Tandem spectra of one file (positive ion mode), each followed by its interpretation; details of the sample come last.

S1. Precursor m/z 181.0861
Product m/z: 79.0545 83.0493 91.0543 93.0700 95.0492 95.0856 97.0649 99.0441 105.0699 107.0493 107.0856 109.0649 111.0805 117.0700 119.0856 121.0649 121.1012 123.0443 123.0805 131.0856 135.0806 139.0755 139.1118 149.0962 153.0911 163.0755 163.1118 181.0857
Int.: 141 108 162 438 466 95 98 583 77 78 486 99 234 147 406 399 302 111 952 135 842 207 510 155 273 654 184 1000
label: [C6H7+ (C4H6O3 lost)] [C5H7O+ (C5H6O2 lost)] [C7H7+ (C3H6O3 lost)] [C7H9+ (C3H4O3 lost)] [C6H7O+ (C4H6O2 lost)] [C7H11+ (C3H2O3 lost)] [C6H9O+ (C4H4O2 lost)] [C5H7O2+ (C5H6O lost)] [C8H9+ (C2H4O3 lost)] [C7H7O+ (C3H6O2 lost)] [C8H11+ (C2H2O3 lost)] [C7H9O+ (C3H4O2 lost)] [C7H11O+ (C3H2O2 lost)] [C9H9+ (CH2O2 + H2O lost)] [C9H11+ (CH2O3 lost)] [C8H9O+ (C2H4O2 lost)] - [C7H7O2+ (C3H6O lost)] - - - [C8H11O2+ (C2H2O lost)] - - [C9H13O2+ (CO lost)] [C10H11O2+ (H2O lost)] - [C10H13O3+ precursor]
Assignment: Ion formula C10H13O3+; adduct and structure open. Retention time: 4.3 min.

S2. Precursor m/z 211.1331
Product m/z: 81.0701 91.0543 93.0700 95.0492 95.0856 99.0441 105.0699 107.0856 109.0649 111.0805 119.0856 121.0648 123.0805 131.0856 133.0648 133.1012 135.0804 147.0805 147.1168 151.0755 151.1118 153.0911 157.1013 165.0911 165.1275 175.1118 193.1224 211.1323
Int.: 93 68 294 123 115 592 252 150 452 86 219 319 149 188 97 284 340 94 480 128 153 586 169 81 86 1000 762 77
label: [C6H9+ (C6H10O3 lost)] [C7H7+ (C5H12O3 lost)] [C7H9+ (C5H10O3 lost)] [C6H7O+ (C6H12O2 lost)] [C7H11+ (C5H8O3 lost)] [C5H7O2+ (C7H12O lost)] [C8H9+ (C4H10O3 lost)] [C8H11+ (C4H8O3 lost)] [C7H9O+ (C5H10O2 lost)] [C7H11O+ (C5H8O2 lost)] [C9H11+ (C3H8O3 lost)] [C8H9O+ (C4H10O2 lost)] - [C10H11+ (C2H8O3 lost)] [C9H9O+ (C3H10O2 lost)] - - [C10H11O+ (C2H8O2 lost)] [C11H15+ (CH2O2 + H2O lost)] [C9H11O2+ (C3H8O lost)] [C10H15O+ (C2H4O2 lost)] [C9H13O2+ (C3H6O lost)] [C12H13+ (3 H2O lost)] [C10H13O2+ (C2H6O lost)] [C11H17O+ (CH2O2 lost)] [C12H15O+ (2 H2O lost)] [C12H17O2+ (H2O lost)] [C12H19O3+ precursor]
Assignment: Ion C12H19O3+, likely [M+H]+ of C12H18O3; structure open. Retention time: 4.3 min.

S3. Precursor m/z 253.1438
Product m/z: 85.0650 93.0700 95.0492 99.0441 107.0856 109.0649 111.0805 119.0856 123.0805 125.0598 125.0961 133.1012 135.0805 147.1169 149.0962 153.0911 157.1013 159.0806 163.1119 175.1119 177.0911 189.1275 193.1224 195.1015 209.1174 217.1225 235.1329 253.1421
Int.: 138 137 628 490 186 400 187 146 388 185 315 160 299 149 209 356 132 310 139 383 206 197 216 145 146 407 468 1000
label: [C5H9O+ (C9H12O3 lost)] [C7H9+ (C7H12O4 lost)] [C6H7O+ (C8H14O3 lost)] [C5H7O2+ (C9H14O2 lost)] [C8H11+ (C6H10O4 lost)] [C7H9O+ (C7H12O3 lost)] [C7H11O+ (C7H10O3 lost)] [C9H11+ (C5H10O4 lost)] - [C7H9O2+ (C7H12O2 lost)] [C8H13O+ (C6H8O3 lost)] - - [C11H15+ (C3H6O4 lost)] - [C9H13O2+ (C5H8O2 lost)] [C12H13+ (C2H8O4 lost)] [C11H11O+ (C3H10O3 lost)] [C11H15O+ (C3H6O3 lost)] [C12H15O+ (C2H6O3 lost)] [C11H13O2+ (C3H8O2 lost)] [C13H17O+ (CH2O2 + H2O lost)] [C12H17O2+ (C2H4O2 lost)] [C11H15O3+ (C3H6O lost)] [C12H17O3+ (C2H4O lost)] [C14H17O2+ (2 H2O lost)] [C14H19O3+ (H2O lost)] [C14H21O4+ precursor]
Assignment: Ion formula C14H21O4+; adduct and structure open. Retention time: 4.3 min.

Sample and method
Source given for the study: environmental samples
Instrument: Q Exactive
Preparation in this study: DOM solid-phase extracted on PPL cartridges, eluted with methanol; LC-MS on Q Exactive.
Setting: water depth 25 m
Material: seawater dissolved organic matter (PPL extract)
Extract: PPL solid-phase extraction, methanol
Title: DOM - Patagonia Fjord
